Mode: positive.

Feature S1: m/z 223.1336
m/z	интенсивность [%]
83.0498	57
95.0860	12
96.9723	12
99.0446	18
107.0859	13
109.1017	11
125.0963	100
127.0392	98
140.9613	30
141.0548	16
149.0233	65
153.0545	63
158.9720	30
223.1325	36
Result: The ion is C13H19O3+. Estimated probability 0.99. tR 43.7 min.
Assigned peaks: m/z 83.0498 C5H7O+ | m/z 95.0860 C7H11+ | m/z 99.0446 C5H7O2+ | m/z 107.0859 C8H11+ | m/z 109.1017 C8H13+ | m/z 125.0963 C8H13O+ (loss of C5H6O2) | m/z 127.0392 C6H7O3+ (loss of C7H12) | m/z 141.0548 C7H9O3+ (loss of C6H10) | m/z 153.0545 C8H9O3+ (loss of C5H10) | m/z 223.1325 C13H19O3+ precursor

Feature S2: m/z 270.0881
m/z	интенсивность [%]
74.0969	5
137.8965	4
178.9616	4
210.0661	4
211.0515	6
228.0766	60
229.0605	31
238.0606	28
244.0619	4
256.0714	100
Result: The ion is C14H12N3O3+. Class: Harmala alkaloids. Estimated probability 1.00. tR 43.7 min.
Assigned peaks: m/z 228.0766 C12H10N3O2+ (loss of C2H2O) | m/z 229.0605 C12H9N2O3+ (loss of C2H3N) | m/z 238.0606 C13H8N3O2+ (loss of CH4O) | m/z 256.0714 C13H10N3O3+ (loss of CH2)

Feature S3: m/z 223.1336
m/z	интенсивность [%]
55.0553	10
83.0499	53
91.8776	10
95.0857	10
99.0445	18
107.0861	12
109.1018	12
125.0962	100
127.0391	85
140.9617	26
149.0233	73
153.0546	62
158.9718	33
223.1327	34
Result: The ion is C13H19O3+. Estimated probability 0.99. tR 43.7 min.
Assigned peaks: m/z 83.0499 C5H7O+ | m/z 95.0857 C7H11+ | m/z 99.0445 C5H7O2+ | m/z 107.0861 C8H11+ | m/z 109.1018 C8H13+ | m/z 125.0962 C8H13O+ (loss of C5H6O2) | m/z 127.0391 C6H7O3+ (loss of C7H12) | m/z 153.0546 C8H9O3+ (loss of C5H10) | m/z 223.1327 C13H19O3+ precursor

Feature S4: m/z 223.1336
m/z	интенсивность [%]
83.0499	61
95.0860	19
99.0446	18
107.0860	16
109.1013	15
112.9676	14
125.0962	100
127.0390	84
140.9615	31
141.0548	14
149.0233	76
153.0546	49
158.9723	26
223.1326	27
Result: The ion is C13H19O3+. Estimated probability 0.99. tR 43.8 min.
Assigned peaks: m/z 83.0499 C5H7O+ | m/z 95.0860 C7H11+ | m/z 99.0446 C5H7O2+ | m/z 107.0860 C8H11+ | m/z 109.1013 C8H13+ | m/z 125.0962 C8H13O+ (loss of C5H6O2) | m/z 127.0390 C6H7O3+ (loss of C7H12) | m/z 141.0548 C7H9O3+ (loss of C6H10) | m/z 153.0546 C8H9O3+ (loss of C5H10) | m/z 223.1326 C13H19O3+ precursor

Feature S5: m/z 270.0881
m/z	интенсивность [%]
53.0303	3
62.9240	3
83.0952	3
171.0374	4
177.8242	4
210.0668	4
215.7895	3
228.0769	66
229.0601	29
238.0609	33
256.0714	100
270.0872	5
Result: Likely formula C14H11N3O3 ([M+H]+, ion C14H12N3O3+). Estimated probability 0.99. tR 43.8 min.
Assigned peaks: m/z 228.0769 C12H10N3O2+ (loss of C2H2O) | m/z 229.0601 C12H9N2O3+ (loss of C2H3N) | m/z 238.0609 C13H8N3O2+ (loss of CH4O) | m/z 256.0714 C13H10N3O3+ (loss of CH2) | m/z 270.0872 C14H12N3O3+ precursor
Ranked candidates for C14H11N3O3 [M+H]+: methyl 1-carbamoyl-9H-pyrido[3,4-b]indole-3-carboxylate, COC(=O)c1cc2c([nH]c3ccccc32)c(C(N)=O)n1: 49% | COC(=O)c1cc2c([nH]c3ccccc32)c(C=NO)n1: 8% | other: 43%

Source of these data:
Source: Streptomyces coelicolor
Mass spectrometer: Diones UltiMate 3000
Preparation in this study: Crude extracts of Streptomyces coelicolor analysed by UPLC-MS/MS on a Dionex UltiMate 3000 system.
Dataset: Streptomyces data August 2019
Tags: Streptomyces
